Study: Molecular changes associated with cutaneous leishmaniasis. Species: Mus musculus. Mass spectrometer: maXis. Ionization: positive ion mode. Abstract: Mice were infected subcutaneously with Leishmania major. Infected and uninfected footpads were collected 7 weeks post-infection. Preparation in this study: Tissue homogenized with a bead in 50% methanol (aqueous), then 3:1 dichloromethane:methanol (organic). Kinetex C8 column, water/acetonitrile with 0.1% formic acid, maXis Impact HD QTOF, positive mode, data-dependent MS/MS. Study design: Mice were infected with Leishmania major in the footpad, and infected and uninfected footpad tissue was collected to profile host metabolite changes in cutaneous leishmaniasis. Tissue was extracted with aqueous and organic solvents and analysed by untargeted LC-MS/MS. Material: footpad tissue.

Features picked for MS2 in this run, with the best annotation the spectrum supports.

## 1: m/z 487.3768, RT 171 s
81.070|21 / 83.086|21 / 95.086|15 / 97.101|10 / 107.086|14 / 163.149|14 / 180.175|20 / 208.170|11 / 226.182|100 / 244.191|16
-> Ion formula C26H51N2O6+; adduct and structure open. Likely class: Fatty Acyls. (p = 0.98)

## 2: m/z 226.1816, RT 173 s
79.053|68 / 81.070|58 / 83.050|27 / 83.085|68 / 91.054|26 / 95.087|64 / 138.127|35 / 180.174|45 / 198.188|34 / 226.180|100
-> Ion formula C13H24NO2+; adduct and structure open. (p = 0.99)

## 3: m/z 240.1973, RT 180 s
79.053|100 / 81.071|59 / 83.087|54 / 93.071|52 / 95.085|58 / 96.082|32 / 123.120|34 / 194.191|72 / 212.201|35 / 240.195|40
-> Main product ions: 194.191 C13H24N+, 95.085 C7H11+, 81.071 C6H9+, 79.053 C6H7+. Ion formula C14H26NO2+; adduct and structure open. (p = 0.96)

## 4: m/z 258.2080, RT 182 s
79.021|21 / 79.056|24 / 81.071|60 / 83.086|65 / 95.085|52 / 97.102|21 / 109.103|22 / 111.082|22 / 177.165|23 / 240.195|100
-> Likely formula C14H27NO3 ([M+H]+, ion C14H28NO3+). (p = 0.93).
Possible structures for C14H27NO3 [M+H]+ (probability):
- 14-amino-14-oxotetradecanoic acid, NC(=O)CCCCCCCCCCCCC(=O)O (in silico) (0.15)
- other (0.85)

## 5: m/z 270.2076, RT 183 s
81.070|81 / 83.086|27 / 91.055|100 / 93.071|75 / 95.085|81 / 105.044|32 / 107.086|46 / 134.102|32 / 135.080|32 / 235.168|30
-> Peaks explained: 95.085 C7H11+, 91.055 C7H7+, 81.070 C6H9+. Ion formula C15H28NO3+; adduct and structure open. (p = 1.00)

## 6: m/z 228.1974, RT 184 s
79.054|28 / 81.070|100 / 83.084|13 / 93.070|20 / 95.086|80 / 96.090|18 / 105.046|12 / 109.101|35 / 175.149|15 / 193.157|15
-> Ion formula C13H26NO2+; adduct and structure open. (p = 0.98)

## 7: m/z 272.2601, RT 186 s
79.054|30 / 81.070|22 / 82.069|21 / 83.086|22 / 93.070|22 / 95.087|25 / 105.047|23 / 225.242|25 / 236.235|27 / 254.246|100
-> Fragments: 254.246 C16H32NO+, 95.087 C7H11+, 93.070 C7H9+, 83.086 C6H11+, 81.070 C6H9+, 79.054 C6H7+. Ion formula C16H34NO2+; adduct and structure open. (p = 0.97)

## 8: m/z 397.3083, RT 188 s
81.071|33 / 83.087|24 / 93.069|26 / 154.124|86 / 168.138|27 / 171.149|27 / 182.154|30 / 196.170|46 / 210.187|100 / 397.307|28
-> Ion formula C22H41N2O4+; adduct and structure open. (p = 0.94)

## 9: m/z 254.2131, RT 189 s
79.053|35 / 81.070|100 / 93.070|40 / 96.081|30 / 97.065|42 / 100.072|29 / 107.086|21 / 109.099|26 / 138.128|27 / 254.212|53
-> Main product ions: 97.065 C6H9O+, 93.070 C7H9+, 81.070 C6H9+, 79.053 C6H7+. Ion formula C15H28NO2+; adduct and structure open. (p = 0.97)

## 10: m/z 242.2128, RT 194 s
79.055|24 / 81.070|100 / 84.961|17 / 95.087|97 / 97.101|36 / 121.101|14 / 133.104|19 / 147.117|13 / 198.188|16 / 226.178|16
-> Ion formula C14H28NO2+; adduct and structure open. (p = 0.97)

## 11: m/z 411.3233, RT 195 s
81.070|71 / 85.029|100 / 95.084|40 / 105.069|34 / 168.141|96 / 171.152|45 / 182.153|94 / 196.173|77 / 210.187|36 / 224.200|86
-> Ion formula C23H43N2O4+; adduct and structure open. Another ion of the same compound would help confirm this. (p = 0.93)

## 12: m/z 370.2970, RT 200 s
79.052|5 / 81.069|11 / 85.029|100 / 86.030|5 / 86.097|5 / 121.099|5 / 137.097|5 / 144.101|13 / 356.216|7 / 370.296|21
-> Ion formula C21H40NO4+; adduct and structure open. (p = 0.99)

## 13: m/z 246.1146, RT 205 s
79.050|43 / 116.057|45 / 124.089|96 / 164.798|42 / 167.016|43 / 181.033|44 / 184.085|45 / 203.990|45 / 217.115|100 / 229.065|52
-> Unassigned.

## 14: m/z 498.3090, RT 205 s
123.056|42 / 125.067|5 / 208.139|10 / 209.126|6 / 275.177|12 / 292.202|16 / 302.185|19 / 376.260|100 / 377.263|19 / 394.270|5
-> No annotation.

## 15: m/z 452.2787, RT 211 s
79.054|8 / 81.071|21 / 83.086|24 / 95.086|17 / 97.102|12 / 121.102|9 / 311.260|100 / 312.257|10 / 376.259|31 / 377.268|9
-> Assigned ions: 376.259 C19H39NO4P+, 311.260 C19H35O3+. Lipid: LPE 16:1 (C21H42NO7P, [M+H]+).

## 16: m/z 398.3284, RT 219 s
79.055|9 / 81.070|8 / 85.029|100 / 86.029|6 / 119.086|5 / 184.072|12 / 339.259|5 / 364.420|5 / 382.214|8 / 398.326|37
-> Lipid: CAR 16:1 (C23H43NO4, [M+H]+).

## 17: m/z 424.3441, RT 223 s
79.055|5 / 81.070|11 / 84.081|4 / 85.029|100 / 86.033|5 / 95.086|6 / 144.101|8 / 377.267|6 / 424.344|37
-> Ion formula C25H46NO4+; adduct and structure open. Likely class: Fatty Acyls. (p = 1.00)

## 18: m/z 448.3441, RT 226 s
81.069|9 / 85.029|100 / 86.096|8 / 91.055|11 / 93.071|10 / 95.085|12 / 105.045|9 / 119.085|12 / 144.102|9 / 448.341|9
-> Main product ions: 119.085 C9H11+, 95.085 C7H11+, 91.055 C7H7+, 85.029 C4H5O2+. Ion formula C27H46NO4+; adduct and structure open. (p = 1.00)

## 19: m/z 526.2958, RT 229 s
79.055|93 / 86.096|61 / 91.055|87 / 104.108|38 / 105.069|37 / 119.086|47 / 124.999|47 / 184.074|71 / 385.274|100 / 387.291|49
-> Assigned ions: 387.291 C25H39O3+, 184.074 C5H15NO4P+, 124.999 C2H6O4P+, 91.055 C7H7+, 86.096 C5H12N+, 79.055 C6H7+. Ion formula C27H45NO7P+; adduct and structure open. Likely class: Glycerophospholipids. (p = 0.99)

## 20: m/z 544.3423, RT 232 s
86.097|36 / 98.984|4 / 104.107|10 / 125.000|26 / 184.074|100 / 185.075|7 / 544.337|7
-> Peaks explained: 184.074 C5H15NO4P+, 125.000 C2H6O4P+, 86.097 C5H12N+. Fragments are those of a lysophosphatidylcholine. Mass fits LPC 20:4, C28H50NO7P, as [M+H]+.

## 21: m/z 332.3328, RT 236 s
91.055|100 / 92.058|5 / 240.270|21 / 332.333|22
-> Fragments: 240.270 C16H34N+, 91.055 C7H7+. Benzyl-dimethyl-tetradecylammonium, CCCCCCCCCCCCCC[N+](C)(C)Cc1ccccc1 or a close isomer (C23H42N, [M]+). Likely class: Benzene and substituted derivatives. (p = 0.93).
Possible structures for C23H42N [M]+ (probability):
- Benzyl-dimethyl-tetradecylammonium, CCCCCCCCCCCCCC[N+](C)(C)Cc1ccccc1 (0.93)
- other (0.07)

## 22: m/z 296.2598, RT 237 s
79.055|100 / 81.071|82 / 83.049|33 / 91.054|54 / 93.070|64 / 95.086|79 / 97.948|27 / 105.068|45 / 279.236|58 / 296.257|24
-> Ion formula C18H34NO2+; adduct and structure open. (p = 0.99)

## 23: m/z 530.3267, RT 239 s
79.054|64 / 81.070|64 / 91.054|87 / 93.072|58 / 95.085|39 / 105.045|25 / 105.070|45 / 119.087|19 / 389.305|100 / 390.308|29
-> Main product ions: 389.305 C25H41O3+, 105.070 C8H9+, 93.072 C7H9+, 91.054 C7H7+, 81.070 C6H9+, 79.054 C6H7+. [M+H]+ of LPE 22:4, C27H48NO7P (rule-based lipid annotation). Double-bond position and branching are not determined.

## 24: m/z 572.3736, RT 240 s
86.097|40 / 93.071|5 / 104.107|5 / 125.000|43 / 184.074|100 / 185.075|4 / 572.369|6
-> Fragment formulas: 184.074 C5H15NO4P+, 125.000 C2H6O4P+, 104.107 C5H14NO+, 93.071 C7H9+, 86.097 C5H12N+. lysophosphatidylcholine; LPC 22:4; C30H54NO7P; [M+H]+. Double-bond position and branching are not determined.

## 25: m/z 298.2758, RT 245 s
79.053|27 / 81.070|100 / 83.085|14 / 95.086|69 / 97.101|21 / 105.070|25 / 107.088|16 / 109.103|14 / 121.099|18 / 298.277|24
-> Ion formula C18H36NO2+; adduct and structure open. (p = 1.00)

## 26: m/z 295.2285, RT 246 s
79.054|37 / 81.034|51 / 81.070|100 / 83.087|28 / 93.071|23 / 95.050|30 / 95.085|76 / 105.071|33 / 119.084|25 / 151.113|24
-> Fragments: 95.085 C7H11+, 81.070 C6H9+, 81.034 C5H5O+, 79.054 C6H7+. Ion formula C18H31O3+; adduct and structure open. Likely class: Fatty Acyls. (p = 1.00)

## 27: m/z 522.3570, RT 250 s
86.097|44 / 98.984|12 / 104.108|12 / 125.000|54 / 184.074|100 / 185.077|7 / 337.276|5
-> LPC 18:1, C26H52NO7P, [M+H]+; lysophosphatidylcholine by its class-specific fragments.

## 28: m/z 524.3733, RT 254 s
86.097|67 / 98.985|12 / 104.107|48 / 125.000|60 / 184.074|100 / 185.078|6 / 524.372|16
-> LPC 18:0, C26H54NO7P, [M+H]+; lysophosphatidylcholine by its class-specific fragments.

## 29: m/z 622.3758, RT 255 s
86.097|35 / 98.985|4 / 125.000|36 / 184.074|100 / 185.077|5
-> Fragments: 184.074 C5H15NO4P+, 125.000 C2H6O4P+, 98.985 H4O4P+, 86.097 C5H12N+. Ion formula C30H57NO10P+; adduct and structure open. Likely class: Glycerophospholipids. (p = 0.97)

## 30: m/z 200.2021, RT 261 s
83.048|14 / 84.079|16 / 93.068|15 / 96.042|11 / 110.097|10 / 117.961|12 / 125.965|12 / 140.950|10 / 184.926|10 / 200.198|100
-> No confident match or formula.

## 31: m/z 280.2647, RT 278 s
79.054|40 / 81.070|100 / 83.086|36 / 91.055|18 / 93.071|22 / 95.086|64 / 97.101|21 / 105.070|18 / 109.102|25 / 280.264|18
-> Ion formula C18H34NO+; adduct and structure open. Likely class: Fatty Acyls. (p = 1.00)

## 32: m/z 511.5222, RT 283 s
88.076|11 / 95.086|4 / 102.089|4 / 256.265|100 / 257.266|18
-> Ion formula C32H67N2O2+; adduct and structure open. Likely class: Fatty Acyls. (p = 1.00)

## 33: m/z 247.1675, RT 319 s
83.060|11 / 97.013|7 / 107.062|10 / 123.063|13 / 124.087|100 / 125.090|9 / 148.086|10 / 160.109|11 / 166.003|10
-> Ion formula C12H19N6+; adduct and structure open. (p = 0.99)

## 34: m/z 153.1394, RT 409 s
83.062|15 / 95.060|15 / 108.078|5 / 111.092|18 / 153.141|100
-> Main product ions: 111.092 C6H11N2+, 95.060 C5H7N2+, 83.062 C4H7N2+. Ion formula C9H17N2+; adduct and structure open. Likely class: Azoles. (p = 0.99)

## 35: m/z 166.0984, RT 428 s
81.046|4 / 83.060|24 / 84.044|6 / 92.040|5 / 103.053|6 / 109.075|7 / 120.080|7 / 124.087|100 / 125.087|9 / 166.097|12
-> Likely formula C8H11N3O ([M+H]+, ion C8H12N3O+). Likely class: Organonitrogen compounds. (p = 0.93).
Possible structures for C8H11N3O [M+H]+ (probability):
- N-(4,6-dimethylpyrimidin-2-yl)acetamide, CC(=O)Nc1nc(C)cc(C)n1 (0.05)
- N-(2,5-dimethylpyrimidin-4-yl)acetamide, CC(=O)Nc1nc(C)ncc1C (in silico) (0.05)
- other (0.90)

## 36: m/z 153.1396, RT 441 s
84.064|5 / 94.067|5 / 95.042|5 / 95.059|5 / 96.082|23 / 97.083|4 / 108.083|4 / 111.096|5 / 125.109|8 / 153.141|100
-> Ion formula C9H17N2+; adduct and structure open. Likely class: Azepanes. (p = 1.00)
